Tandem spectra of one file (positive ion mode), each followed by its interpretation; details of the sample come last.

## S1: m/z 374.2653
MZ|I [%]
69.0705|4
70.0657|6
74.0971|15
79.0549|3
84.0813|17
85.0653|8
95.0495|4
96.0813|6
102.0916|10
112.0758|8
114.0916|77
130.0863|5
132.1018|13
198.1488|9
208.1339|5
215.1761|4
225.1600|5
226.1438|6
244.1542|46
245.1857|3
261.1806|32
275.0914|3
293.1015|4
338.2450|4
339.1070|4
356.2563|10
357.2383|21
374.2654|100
Likely formula C18H35N3O5 ([M+H]+, ion C18H36N3O5+). (p = 0.96). RT 2.0 min.
Peaks: 69.0705 C5H9+ | 70.0657 C4H8N+ | 74.0971 C4H12N+ | 84.0813 C5H10N+ | 85.0653 C5H9O+ | 95.0495 C6H7O+ | 96.0813 C6H10N+ | 102.0916 C5H12NO+ | 112.0758 C6H10NO+ | 114.0916 C6H12NO+ | 130.0863 C6H12NO2+ | 132.1018 C6H14NO2+ | 198.1488 C11H20NO2+ | 215.1761 C11H23N2O2+ | 225.1600 C12H21N2O2+ | 226.1438 C12H20NO3+ | 244.1542 C12H22NO4+ | 245.1857 C12H25N2O3+ | 261.1806 C12H25N2O4+ | 338.2450 C18H32N3O3+ loss of 2 H2O | 356.2563 C18H34N3O4+ loss of H2O | 357.2383 C18H33N2O5+ loss of NH3 | 374.2654 C18H36N3O5+ precursor

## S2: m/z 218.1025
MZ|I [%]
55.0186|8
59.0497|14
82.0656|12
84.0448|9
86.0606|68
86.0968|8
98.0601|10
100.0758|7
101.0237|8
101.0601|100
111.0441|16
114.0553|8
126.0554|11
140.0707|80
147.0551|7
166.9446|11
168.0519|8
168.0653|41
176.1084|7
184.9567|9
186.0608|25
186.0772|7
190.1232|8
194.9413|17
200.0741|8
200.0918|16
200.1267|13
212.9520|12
Likely formula C9H15NO5 ([M+H]+, ion C9H16NO5+). (p = 0.95). RT 2.0 min.
Chance of each structure for C9H15NO5 [M+H]+: 4-[(4-methoxy-4-oxobutyl)amino]-4-oxobutanoic acid, COC(=O)CCCNC(=O)CCC(=O)O 14% | something else 86%
Peaks: 55.0186 C3H3O+ | 59.0497 C3H7O+ | 82.0656 C5H8N+ | 84.0448 C4H6NO+ | 86.0606 C4H8NO+ | 86.0968 C5H12N+ | 98.0601 C5H8NO+ | 100.0758 C5H10NO+ | 101.0237 C4H5O3+ | 101.0601 C5H9O2+ | 111.0441 C6H7O2+ | 114.0553 C5H8NO2+ | 126.0554 C6H8NO2+ loss of C3H8O3 | 140.0707 C7H10NO2+ loss of C2H6O3 | 168.0653 C8H10NO3+ loss of CH6O2 | 186.0772 C8H12NO4+ loss of CH4O | 200.0918 C9H14NO4+ loss of H2O

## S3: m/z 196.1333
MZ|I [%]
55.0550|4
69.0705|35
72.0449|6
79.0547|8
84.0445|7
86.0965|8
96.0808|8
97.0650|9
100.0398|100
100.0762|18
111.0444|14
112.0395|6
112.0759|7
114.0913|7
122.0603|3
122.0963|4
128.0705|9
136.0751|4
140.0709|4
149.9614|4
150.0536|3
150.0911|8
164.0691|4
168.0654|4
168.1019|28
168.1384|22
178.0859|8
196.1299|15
Composition C11H18NO2+; not identified further. Possibly formed in the source. (p = 1.00). RT 2.0 min.
Peaks: 55.0550 C4H7+ | 69.0705 C5H9+ | 72.0449 C3H6NO+ | 79.0547 C6H7+ | 84.0445 C4H6NO+ | 86.0965 C5H12N+ | 96.0808 C6H10N+ | 97.0650 C6H9O+ loss of C5H9NO | 100.0398 C4H6NO2+ loss of C7H12 | 100.0762 C5H10NO+ loss of C6H8O | 111.0444 C6H7O2+ loss of C5H11N | 112.0395 C5H6NO2+ loss of C6H12 | 112.0759 C6H10NO+ loss of C5H8O | 114.0913 C6H12NO+ loss of C5H6O | 122.0963 C8H12N+ loss of C3H6O2 | 128.0705 C6H10NO2+ loss of C5H8 | 140.0709 C7H10NO2+ loss of C4H8 | 150.0911 C9H12NO+ loss of C2H6O | 168.1019 C9H14NO2+ loss of C2H4 | 168.1384 C10H18NO+ loss of CO

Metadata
Source given for the study: environmental samples
MS platform: Q Exactive
Preparation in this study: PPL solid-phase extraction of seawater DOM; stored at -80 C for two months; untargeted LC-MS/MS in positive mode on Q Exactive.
Setting: shipboard incubation experiment
Method: LC-MS/MS positive mode, Q Exactive
Material: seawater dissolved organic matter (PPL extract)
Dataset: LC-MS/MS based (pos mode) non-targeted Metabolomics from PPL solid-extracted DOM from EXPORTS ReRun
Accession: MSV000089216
